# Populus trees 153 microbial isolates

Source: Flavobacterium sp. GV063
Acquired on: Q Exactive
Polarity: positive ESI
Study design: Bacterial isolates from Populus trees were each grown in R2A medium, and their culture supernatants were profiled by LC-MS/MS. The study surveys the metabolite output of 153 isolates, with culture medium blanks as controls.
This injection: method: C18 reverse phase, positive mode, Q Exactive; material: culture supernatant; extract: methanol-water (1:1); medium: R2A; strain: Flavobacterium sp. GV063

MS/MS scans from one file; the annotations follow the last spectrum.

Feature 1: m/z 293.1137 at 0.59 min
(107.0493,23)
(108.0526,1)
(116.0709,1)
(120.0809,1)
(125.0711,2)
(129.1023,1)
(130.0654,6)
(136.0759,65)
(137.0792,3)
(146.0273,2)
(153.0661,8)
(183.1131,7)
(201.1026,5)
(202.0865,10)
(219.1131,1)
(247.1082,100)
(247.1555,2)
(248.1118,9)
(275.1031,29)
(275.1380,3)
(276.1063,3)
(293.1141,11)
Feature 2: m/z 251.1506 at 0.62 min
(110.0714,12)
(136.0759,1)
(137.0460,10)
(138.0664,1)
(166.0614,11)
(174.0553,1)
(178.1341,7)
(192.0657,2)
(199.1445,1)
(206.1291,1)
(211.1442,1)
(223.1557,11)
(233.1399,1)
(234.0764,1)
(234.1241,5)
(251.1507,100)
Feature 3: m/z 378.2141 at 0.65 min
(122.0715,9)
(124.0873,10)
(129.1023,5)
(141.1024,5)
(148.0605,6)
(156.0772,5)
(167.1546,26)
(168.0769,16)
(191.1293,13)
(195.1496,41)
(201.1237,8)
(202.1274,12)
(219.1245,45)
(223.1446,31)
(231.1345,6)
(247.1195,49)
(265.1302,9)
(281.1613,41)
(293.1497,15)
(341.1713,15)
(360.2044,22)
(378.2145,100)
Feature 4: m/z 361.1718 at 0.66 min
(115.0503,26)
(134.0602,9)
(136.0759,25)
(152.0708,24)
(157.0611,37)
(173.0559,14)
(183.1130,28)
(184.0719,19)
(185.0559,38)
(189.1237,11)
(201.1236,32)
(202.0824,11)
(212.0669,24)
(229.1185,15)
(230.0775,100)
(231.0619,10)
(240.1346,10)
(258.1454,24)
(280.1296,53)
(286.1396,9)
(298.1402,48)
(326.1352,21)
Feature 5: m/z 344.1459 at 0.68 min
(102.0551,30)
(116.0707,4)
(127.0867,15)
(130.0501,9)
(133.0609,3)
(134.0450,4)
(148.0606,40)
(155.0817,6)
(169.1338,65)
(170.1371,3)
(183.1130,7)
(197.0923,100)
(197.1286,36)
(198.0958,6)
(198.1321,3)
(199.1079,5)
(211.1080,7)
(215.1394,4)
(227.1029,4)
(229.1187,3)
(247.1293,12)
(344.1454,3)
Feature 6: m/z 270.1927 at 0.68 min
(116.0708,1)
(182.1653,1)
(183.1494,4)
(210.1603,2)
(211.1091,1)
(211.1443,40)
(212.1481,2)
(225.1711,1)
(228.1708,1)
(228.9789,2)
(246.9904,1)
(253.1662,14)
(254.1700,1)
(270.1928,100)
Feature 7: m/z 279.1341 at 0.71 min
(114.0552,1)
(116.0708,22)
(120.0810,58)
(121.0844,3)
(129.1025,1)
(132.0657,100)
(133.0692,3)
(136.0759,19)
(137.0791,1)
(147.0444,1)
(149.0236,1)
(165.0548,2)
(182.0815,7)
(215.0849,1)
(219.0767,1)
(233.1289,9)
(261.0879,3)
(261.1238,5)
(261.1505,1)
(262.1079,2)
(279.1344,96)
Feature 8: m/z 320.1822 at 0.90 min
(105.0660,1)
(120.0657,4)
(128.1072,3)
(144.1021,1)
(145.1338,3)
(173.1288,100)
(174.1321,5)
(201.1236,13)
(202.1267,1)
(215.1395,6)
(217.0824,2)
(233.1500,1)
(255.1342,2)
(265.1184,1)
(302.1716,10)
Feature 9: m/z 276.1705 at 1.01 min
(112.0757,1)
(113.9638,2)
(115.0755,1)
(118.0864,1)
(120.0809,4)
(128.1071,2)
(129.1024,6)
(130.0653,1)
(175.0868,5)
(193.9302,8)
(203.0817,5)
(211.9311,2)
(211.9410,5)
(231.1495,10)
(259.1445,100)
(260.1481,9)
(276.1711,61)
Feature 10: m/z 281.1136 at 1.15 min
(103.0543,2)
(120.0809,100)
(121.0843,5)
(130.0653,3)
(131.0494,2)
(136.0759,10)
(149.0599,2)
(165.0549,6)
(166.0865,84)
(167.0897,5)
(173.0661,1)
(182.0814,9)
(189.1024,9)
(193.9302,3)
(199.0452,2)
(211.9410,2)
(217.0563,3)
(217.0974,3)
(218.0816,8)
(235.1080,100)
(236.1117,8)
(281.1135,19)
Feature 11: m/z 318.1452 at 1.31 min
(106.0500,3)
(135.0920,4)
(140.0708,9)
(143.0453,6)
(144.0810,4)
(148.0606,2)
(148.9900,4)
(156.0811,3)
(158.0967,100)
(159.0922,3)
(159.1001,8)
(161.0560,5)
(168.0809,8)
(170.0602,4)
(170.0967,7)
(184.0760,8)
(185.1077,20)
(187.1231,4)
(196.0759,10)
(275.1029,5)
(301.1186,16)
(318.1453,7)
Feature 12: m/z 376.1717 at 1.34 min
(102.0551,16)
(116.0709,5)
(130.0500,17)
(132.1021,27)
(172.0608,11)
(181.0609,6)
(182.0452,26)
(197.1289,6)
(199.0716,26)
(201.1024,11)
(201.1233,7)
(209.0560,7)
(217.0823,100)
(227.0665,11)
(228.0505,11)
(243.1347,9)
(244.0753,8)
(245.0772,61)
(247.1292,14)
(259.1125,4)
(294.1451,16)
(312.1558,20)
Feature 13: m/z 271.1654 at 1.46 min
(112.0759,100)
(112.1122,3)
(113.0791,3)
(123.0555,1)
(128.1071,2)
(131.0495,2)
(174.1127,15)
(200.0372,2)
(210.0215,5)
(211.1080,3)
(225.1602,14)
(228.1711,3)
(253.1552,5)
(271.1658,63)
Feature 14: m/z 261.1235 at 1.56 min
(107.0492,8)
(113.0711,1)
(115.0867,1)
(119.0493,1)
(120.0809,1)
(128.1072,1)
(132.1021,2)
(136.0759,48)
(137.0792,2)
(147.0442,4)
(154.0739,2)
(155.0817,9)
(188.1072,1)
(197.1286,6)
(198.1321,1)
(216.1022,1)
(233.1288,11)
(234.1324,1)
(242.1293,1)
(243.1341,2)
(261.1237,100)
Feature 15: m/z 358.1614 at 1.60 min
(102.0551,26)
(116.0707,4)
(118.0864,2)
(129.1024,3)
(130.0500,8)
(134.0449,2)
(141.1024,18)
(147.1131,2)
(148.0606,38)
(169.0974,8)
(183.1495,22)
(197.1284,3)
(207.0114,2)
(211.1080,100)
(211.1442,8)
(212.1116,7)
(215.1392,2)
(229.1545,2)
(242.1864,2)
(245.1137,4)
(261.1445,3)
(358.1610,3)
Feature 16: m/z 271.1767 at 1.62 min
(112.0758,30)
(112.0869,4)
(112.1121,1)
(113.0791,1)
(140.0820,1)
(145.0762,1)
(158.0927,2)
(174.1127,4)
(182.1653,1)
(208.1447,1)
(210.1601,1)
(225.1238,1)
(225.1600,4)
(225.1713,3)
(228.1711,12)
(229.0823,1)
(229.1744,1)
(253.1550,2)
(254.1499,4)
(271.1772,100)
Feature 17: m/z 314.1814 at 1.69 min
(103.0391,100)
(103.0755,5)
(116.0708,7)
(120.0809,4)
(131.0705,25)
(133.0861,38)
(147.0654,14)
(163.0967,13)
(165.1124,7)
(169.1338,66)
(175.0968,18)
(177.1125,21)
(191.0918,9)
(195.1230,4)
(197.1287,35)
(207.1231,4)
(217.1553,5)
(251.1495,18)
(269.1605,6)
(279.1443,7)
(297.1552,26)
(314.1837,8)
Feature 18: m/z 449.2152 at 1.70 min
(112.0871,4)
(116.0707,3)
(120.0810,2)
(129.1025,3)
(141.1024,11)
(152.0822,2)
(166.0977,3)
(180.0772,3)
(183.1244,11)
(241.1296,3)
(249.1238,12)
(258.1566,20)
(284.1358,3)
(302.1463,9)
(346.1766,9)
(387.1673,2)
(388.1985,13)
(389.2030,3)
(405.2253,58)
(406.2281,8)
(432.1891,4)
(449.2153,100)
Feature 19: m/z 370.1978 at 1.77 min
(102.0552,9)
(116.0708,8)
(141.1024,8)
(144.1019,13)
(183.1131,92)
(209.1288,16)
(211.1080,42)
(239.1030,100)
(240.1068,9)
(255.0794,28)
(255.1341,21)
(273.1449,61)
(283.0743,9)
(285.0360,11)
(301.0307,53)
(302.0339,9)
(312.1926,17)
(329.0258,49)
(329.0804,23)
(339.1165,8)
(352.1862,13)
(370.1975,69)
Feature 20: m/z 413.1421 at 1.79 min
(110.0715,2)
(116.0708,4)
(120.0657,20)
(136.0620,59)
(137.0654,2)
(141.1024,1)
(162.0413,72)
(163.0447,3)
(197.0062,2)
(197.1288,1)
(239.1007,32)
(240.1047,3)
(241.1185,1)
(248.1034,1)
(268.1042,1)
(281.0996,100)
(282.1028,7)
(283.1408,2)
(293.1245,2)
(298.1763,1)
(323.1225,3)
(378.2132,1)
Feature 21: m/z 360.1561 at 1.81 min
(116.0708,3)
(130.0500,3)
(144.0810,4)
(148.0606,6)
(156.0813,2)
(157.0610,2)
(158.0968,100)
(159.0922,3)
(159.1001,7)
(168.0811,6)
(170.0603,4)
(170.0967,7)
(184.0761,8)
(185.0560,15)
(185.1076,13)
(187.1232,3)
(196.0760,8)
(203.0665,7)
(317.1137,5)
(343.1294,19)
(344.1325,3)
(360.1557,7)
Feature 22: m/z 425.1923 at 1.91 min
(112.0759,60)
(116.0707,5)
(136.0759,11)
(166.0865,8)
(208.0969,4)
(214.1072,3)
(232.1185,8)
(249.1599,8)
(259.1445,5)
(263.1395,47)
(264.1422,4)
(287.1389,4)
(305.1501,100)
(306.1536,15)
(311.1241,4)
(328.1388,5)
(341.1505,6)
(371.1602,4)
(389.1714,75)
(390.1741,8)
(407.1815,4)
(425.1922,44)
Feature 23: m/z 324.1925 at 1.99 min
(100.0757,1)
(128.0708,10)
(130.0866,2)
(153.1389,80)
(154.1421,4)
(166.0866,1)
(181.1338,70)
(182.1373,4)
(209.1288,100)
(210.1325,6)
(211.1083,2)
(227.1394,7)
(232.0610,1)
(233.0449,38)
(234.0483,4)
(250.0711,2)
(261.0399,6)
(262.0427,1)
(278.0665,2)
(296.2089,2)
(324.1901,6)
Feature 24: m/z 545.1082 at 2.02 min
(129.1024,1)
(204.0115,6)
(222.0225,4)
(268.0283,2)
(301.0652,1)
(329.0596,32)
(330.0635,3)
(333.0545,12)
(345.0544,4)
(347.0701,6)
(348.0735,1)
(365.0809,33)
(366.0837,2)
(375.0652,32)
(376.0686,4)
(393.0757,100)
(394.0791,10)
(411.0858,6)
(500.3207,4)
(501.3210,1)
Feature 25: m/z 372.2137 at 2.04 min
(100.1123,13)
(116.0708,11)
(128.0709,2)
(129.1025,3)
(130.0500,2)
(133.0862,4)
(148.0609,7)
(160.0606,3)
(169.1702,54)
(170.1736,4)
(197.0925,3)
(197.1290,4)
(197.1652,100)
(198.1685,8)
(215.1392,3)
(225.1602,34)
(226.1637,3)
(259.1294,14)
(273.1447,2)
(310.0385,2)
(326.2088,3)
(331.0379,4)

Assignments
1 (293.1137): C14H17N2O5+; most likely C14H16N2O5 as [M+H]+. No structure assigned. Class: Carboxylic acids and derivatives.
Chance of each structure for C14H16N2O5 [M+H]+: 0.17 O=C(O)CCC1NC(=O)C(Cc2ccc(O)cc2)NC1=O (in silico); 0.83 something else
Annotated peaks: 107.0493 = C7H7O+; 130.0654 = C9H8N+; 136.0759 = C8H10NO+; 153.0661 = C7H9N2O2+; 201.1026 = C12H13N2O+ loss of C2H4O4; 202.0865 = C12H12NO2+ loss of C2H5NO3; 247.1082 = C13H15N2O3+ loss of CH2O2; 275.1031 = C14H15N2O4+ loss of H2O; 293.1141 = C14H17N2O5+ precursor
2 (251.1506): C12H19N4O2+; most likely C12H18N4O2 as [M+H]+. No structure assigned.
Chance of each structure for C12H18N4O2 [M+H]+: 0.20 Cyclo(histidyl-leucyl), CC(C)CC1NC(=O)C(Cc2cnc[nH]2)NC1=O; 0.80 something else
Annotated peaks: 110.0714 = C5H8N3+; 136.0759 = C8H10NO+; 137.0460 = C5H5N4O+; 138.0664 = C6H8N3O+; 166.0614 = C7H8N3O2+ loss of C5H11N; 178.1341 = C10H16N3+ loss of C2H3NO2; 206.1291 = C11H16N3O+ loss of CH3NO; 211.1442 = C11H19N2O2+ loss of CN2; 223.1557 = C11H19N4O+ loss of CO; 233.1399 = C12H17N4O+ loss of H2O; 234.1241 = C12H16N3O2+ loss of NH3; 251.1507 = C12H19N4O2+ precursor
3 (378.2141): Ion formula probably C18H28N5O4+.
Annotated peaks: 122.0715 = C6H8N3+; 124.0873 = C6H10N3+; 129.1023 = C6H13N2O+; 141.1024 = C7H13N2O+; 148.0605 = C5H10NO4+; 156.0772 = C6H10N3O2+; 167.1546 = C10H19N2+; 168.0769 = C7H10N3O2+; 191.1293 = C10H15N4+; 195.1496 = C11H19N2O+; 201.1237 = C9H17N2O3+; 219.1245 = C11H15N4O+; 223.1446 = C12H19N2O2+; 231.1345 = C10H19N2O4+; 247.1195 = C12H15N4O2+; 265.1302 = C12H17N4O3+; 281.1613 = C13H21N4O3+ loss of C5H7NO; 293.1497 = C15H21N2O4+ loss of C3H7N3; 360.2044 = C18H26N5O3+ loss of H2O; 378.2145 = C18H28N5O4+ precursor
4 (361.1718): C14H25N4O7+; most likely C14H24N4O7 as [M+H]+. No structure assigned.
Annotated peaks: 115.0503 = C4H7N2O2+; 134.0602 = C8H8NO+; 136.0759 = C8H10NO+; 152.0708 = C8H10NO2+; 157.0611 = C6H9N2O3+; 173.0559 = C6H9N2O4+; 183.1130 = C9H15N2O2+; 184.0719 = C7H10N3O3+; 185.0559 = C7H9N2O4+; 189.1237 = C8H17N2O3+; 201.1236 = C9H17N2O3+; 202.0824 = C7H12N3O4+; 212.0669 = C8H10N3O4+; 229.1185 = C10H17N2O4+; 230.0775 = C8H12N3O5+; 231.0619 = C8H11N2O6+; 240.1346 = C11H18N3O3+; 258.1454 = C11H20N3O4+; 280.1296 = C13H18N3O4+ loss of CH7NO3; 286.1396 = C12H20N3O5+ loss of C2H5NO2; 298.1402 = C13H20N3O5+ loss of CH5NO2; 326.1352 = C14H20N3O6+ loss of H2O + NH3
5 (344.1459): C14H22N3O7+; most likely C14H21N3O7 as [M+H]+. No structure assigned.
Annotated peaks: 102.0551 = C4H8NO2+; 116.0707 = C5H10NO2+; 127.0867 = C6H11N2O+; 130.0501 = C5H8NO3+; 134.0450 = C4H8NO4+; 148.0606 = C5H10NO4+; 155.0817 = C7H11N2O2+; 169.1338 = C9H17N2O+; 183.1130 = C9H15N2O2+; 197.0923 = C9H13N2O3+; 197.1286 = C10H17N2O2+; 199.1079 = C9H15N2O3+; 211.1080 = C10H15N2O3+; 215.1394 = C10H19N2O3+; 227.1029 = C10H15N2O4+; 247.1293 = C10H19N2O5+ loss of C4H3NO2; 344.1454 = C14H22N3O7+ precursor
6 (270.1927): C12H24N5O2+; most likely C12H23N5O2 as [M+H]+. No structure assigned. Class: Carboxylic acids and derivatives.
Chance of each structure for C12H23N5O2 [M+H]+: 0.42 cyclo(L-Leu-Arg), CC(C)CC1NC(=O)C(CCCNC(=N)N)NC1=O; 0.04 CCC(C)C1NC(=O)C(CCCNC(=N)N)NC1=O (in silico); 0.54 something else
Annotated peaks: 183.1494 = C10H19N2O+ loss of C2H5N3O; 211.1443 = C11H19N2O2+ loss of CH5N3; 253.1662 = C12H21N4O2+ loss of NH3; 270.1928 = C12H24N5O2+ precursor
7 (279.1341): C14H19N2O4+; most likely C14H18N2O4 as [M+H]+. No structure assigned. Class: Carboxylic acids and derivatives.
Chance of each structure for C14H18N2O4 [M+H]+: 0.13 tyrosyl-proline, NC(Cc1ccc(O)cc1)C(=O)N1CCCC1C(=O)O; 0.11 NC(Cc1ccccc1)C(=O)N1CC(O)CC1C(=O)O; 0.76 something else
Annotated peaks: 116.0708 = C5H10NO2+; 120.0810 = C8H10N+; 132.0657 = C5H10NO3+; 136.0759 = C8H10NO+; 182.0815 = C9H12NO3+ loss of C5H7NO; 233.1289 = C13H17N2O2+ loss of CH2O2; 261.1238 = C14H17N2O3+ loss of H2O; 279.1344 = C14H19N2O4+ precursor
8 (320.1822): C13H26N3O6+; most likely C13H25N3O6 as [M+H]+. No structure assigned.
Chance of each structure for C13H25N3O6 [M+H]+: 0.06 Ser-Leu-Thr, CC(C)CC(NC(=O)C(N)CO)C(=O)NC(C(=O)O)C(C)O; 0.04 Ser-Ile-Thr, CCC(C)C(NC(=O)C(N)CO)C(=O)NC(C(=O)O)C(C)O; 0.90 something else
Annotated peaks: 173.1288 = C8H17N2O2+; 201.1236 = C9H17N2O3+; 215.1395 = C10H19N2O3+; 302.1716 = C13H24N3O5+ loss of H2O
9 (276.1705): C15H22N3O2+; most likely C15H21N3O2 as [M+H]+. No structure assigned. Class: Carboxylic acids and derivatives.
Chance of each structure for C15H21N3O2 [M+H]+: 0.39 3-(4-aminobutyl)-6-benzylpiperazine-2,5-dione, NCCCCC1NC(=O)C(Cc2ccccc2)NC1=O; 0.61 something else
Annotated peaks: 120.0809 = C8H10N+; 129.1024 = C6H13N2O+; 175.0868 = C10H11N2O+; 203.0817 = C11H11N2O2+ loss of C4H11N; 231.1495 = C14H19N2O+ loss of CH3NO; 259.1445 = C15H19N2O2+ loss of NH3; 276.1711 = C15H22N3O2+ precursor
10 (281.1136): Tentative: Asp-Phe (C13H16N2O5, [M+H]+), c1ccc(CC(N=C(O)C(N)CC(=O)O)C(=O)O)cc1, or a close isomer. Class: Carboxylic acids and derivatives.
Annotated peaks: 103.0543 = C8H7+; 120.0809 = C8H10N+; 130.0653 = C9H8N+; 131.0494 = C9H7O+; 149.0599 = C9H9O2+; 166.0865 = C9H12NO2+; 217.0974 = C12H13N2O2+ loss of CH2O2 + H2O; 235.1080 = C12H15N2O3+ loss of CH2O2; 281.1135 = C13H17N2O5+ precursor
11 (318.1452): C16H20N3O4+; most likely C16H19N3O4 as [M+H]+. No structure assigned. Class: Harmala alkaloids.
Chance of each structure for C16H19N3O4 [M+H]+: 0.14 CC1NC(C(=O)NC(CO)C(=O)O)Cc2c1[nH]c1ccccc21 (in silico); 0.86 something else
Annotated peaks: 140.0708 = C7H10NO2+; 143.0453 = C5H7N2O3+; 144.0810 = C10H10N+; 158.0967 = C11H12N+; 161.0560 = C5H9N2O4+; 168.0809 = C12H10N+; 170.0967 = C12H12N+; 184.0760 = C12H10NO+; 185.1077 = C12H13N2+; 196.0759 = C13H10NO+; 275.1029 = C14H15N2O4+ loss of C2H5N; 301.1186 = C16H17N2O4+ loss of NH3; 318.1453 = C16H20N3O4+ precursor
12 (376.1717): C15H26N3O8+; most likely C15H25N3O8 as [M+H]+. No structure assigned.
Annotated peaks: 102.0551 = C4H8NO2+; 116.0709 = C5H10NO2+; 130.0500 = C5H8NO3+; 132.1021 = C6H14NO2+; 172.0608 = C7H10NO4+; 181.0609 = C8H9N2O3+; 182.0452 = C8H8NO4+; 197.1289 = C10H17N2O2+; 199.0716 = C8H11N2O4+; 201.1024 = C12H13N2O+; 201.1233 = C9H17N2O3+; 217.0823 = C8H13N2O5+; 227.0665 = C9H11N2O5+; 228.0505 = C9H10NO6+; 243.1347 = C11H19N2O4+; 245.0772 = C9H13N2O6+; 247.1292 = C10H19N2O5+; 294.1451 = C14H20N3O4+ loss of CH6O4; 312.1558 = C14H22N3O5+ loss of CH2O2 + H2O
13 (271.1654): C13H23N2O4+; most likely C13H22N2O4 as [M+H]+. No structure assigned. Class: Carboxylic acids and derivatives.
Annotated peaks: 112.0759 = C6H10NO+; 174.1127 = C8H16NO3+ loss of C5H7NO; 225.1602 = C12H21N2O2+ loss of CH2O2; 253.1552 = C13H21N2O3+ loss of H2O; 271.1658 = C13H23N2O4+ precursor
14 (261.1235): C14H16N2O3, [M+H]+: cyclo(tyrosyl-prolyl) or an isomer (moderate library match). O=C1C(Cc2ccc(O)cc2)N=C(O)C2CCCN12. Belongs to Organic acids and derivatives > Carboxylic acids and derivatives.
Annotated peaks: 107.0492 = C7H7O+; 113.0711 = C5H9N2O+; 119.0493 = C8H7O+; 136.0759 = C8H10NO+; 147.0442 = C9H7O2+; 155.0817 = C7H11N2O2+; 188.1072 = C12H14NO+ loss of C2H3NO2; 233.1288 = C13H17N2O2+ loss of CO; 261.1237 = C14H17N2O3+ precursor
15 (358.1614): Ion formula probably C15H24N3O7+.
Annotated peaks: 102.0551 = C4H8NO2+; 116.0707 = C5H10NO2+; 130.0500 = C5H8NO3+; 141.1024 = C7H13N2O+; 148.0606 = C5H10NO4+; 169.0974 = C8H13N2O2+; 183.1495 = C10H19N2O+; 211.1080 = C10H15N2O3+; 211.1442 = C11H19N2O2+; 358.1610 = C15H24N3O7+ precursor
16 (271.1767): Ion formula probably C12H23N4O3+.
Annotated peaks: 112.0758 = C6H10NO+; 112.0869 = C5H10N3+; 158.0927 = C6H12N3O2+; 174.1127 = C8H16NO3+ loss of C4H7N3; 225.1713 = C11H21N4O+ loss of CH2O2; 228.1711 = C11H22N3O2+ loss of HNCO; 254.1499 = C12H20N3O3+ loss of NH3; 271.1772 = C12H23N4O3+ precursor
17 (314.1814): C12H28NO8+; most likely C12H24O8 as [M+NH4]+. No structure assigned.
Annotated peaks: 103.0391 = C4H7O3+; 103.0755 = C5H11O2+; 131.0705 = C6H11O3+; 133.0861 = C6H13O3+; 147.0654 = C6H11O4+; 163.0967 = C7H15O4+; 165.1124 = C7H17O4+; 177.1125 = C8H17O4+; 207.1231 = C9H19O5+; 251.1495 = C11H23O6+ loss of CH5NO2; 269.1605 = C11H25O7+ loss of CH3NO; 279.1443 = C12H23O7+ loss of H2O + NH3; 297.1552 = C12H25O8+ loss of NH3; 314.1837 = C12H28NO8+ precursor
18 (449.2152): C20H29N6O6+; most likely C20H28N6O6 as [M+H]+. No structure assigned.
Annotated peaks: 112.0871 = C5H10N3+; 116.0707 = C5H10NO2+; 129.1025 = C6H13N2O+; 141.1024 = C7H13N2O+; 152.0822 = C7H10N3O+; 166.0977 = C8H12N3O+; 180.0772 = C8H10N3O2+; 183.1244 = C8H15N4O+; 241.1296 = C10H17N4O3+; 249.1238 = C13H17N2O3+; 258.1566 = C10H20N5O3+; 284.1358 = C11H18N5O4+; 302.1463 = C11H20N5O5+; 346.1766 = C18H24N3O4+; 388.1985 = C19H26N5O4+ loss of CH3NO2; 405.2253 = C19H29N6O4+ loss of CO2; 432.1891 = C20H26N5O6+ loss of NH3; 449.2153 = C20H29N6O6+ precursor
19 (370.1978): C17H28N3O6+; most likely C17H27N3O6 as [M+H]+. No structure assigned.
Annotated peaks: 102.0552 = C4H8NO2+; 116.0708 = C5H10NO2+; 141.1024 = C7H13N2O+; 144.1019 = C7H14NO2+; 183.1131 = C9H15N2O2+; 209.1288 = C11H17N2O2+; 211.1080 = C10H15N2O3+; 239.1030 = C11H15N2O4+; 255.1341 = C12H19N2O4+; 273.1449 = C12H21N2O5+ loss of C5H7NO; 312.1926 = C15H26N3O4+ loss of C2H2O2; 352.1862 = C17H26N3O5+ loss of H2O; 370.1975 = C17H28N3O6+ precursor
20 (413.1421): [M+H]+ of C15H20N6O8. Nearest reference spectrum N6-Threonylcarbamoyladenosine, CC(O)C(NC(=O)Nc1ncnc2c1ncn2C1OC(CO)C(O)C1O)C(=O)O; the fit is partial, so an isomer is as likely. Belongs to Nucleosides, nucleotides, and analogues > Purine nucleosides.
Annotated peaks: 120.0657 = C4H10NO3+; 136.0620 = C5H6N5+; 162.0413 = C6H4N5O+; 268.1042 = C10H14N5O4+; 281.0996 = C10H13N6O4+
21 (360.1561): C18H22N3O5+; most likely C18H21N3O5 as [M+H]+. No structure assigned.
Chance of each structure for C18H21N3O5 [M+H]+: 0.14 CC1NC(C(=O)NC(CCC(=O)O)C(=O)O)Cc2c1[nH]c1ccccc21 (in silico); 0.86 something else
Annotated peaks: 144.0810 = C10H10N+; 148.0606 = C5H10NO4+; 158.0968 = C11H12N+; 168.0811 = C12H10N+; 170.0603 = C11H8NO+; 170.0967 = C12H12N+; 184.0761 = C12H10NO+; 185.0560 = C7H9N2O4+; 185.1076 = C12H13N2+; 196.0760 = C13H10NO+; 203.0665 = C7H11N2O5+; 317.1137 = C16H17N2O5+ loss of C2H5N; 343.1294 = C18H19N2O5+ loss of NH3; 360.1557 = C18H22N3O5+ precursor
22 (425.1923): C20H29N2O8+; most likely C20H28N2O8 as [M+H]+. No structure assigned. Class: Carboxylic acids and derivatives.
Annotated peaks: 112.0759 = C6H10NO+; 116.0707 = C5H10NO2+; 136.0759 = C8H10NO+; 166.0865 = C9H12NO2+; 208.0969 = C11H14NO3+; 232.1185 = C10H18NO5+; 249.1599 = C14H21N2O2+; 259.1445 = C15H19N2O2+; 263.1395 = C14H19N2O3+; 305.1501 = C16H21N2O4+; 328.1388 = C15H22NO7+ loss of C5H7NO; 341.1505 = C19H21N2O4+ loss of CH8O4; 371.1602 = C20H23N2O5+ loss of 3 H2O; 389.1714 = C20H25N2O6+ loss of 2 H2O; 407.1815 = C20H27N2O7+ loss of H2O; 425.1922 = C20H29N2O8+ precursor
23 (324.1925): C16H26N3O4+; most likely C16H25N3O4 as [M+H]+. No structure assigned. Class: Carboxylic acids and derivatives.
Annotated peaks: 128.0708 = C6H10NO2+; 153.1389 = C9H17N2+; 181.1338 = C10H17N2O+; 209.1288 = C11H17N2O2+; 227.1394 = C11H19N2O3+ loss of C5H7NO; 324.1901 = C16H26N3O4+ precursor
24 (545.1082): Not annotated.
25 (372.2137): C17H30N3O6+; most likely C17H29N3O6 as [M+H]+. No structure assigned.
Annotated peaks: 100.1123 = C6H14N+; 116.0708 = C5H10NO2+; 133.0862 = C6H13O3+; 148.0609 = C5H10NO4+; 169.1702 = C10H21N2+; 197.1652 = C11H21N2O+; 225.1602 = C12H21N2O2+; 259.1294 = C11H19N2O5+
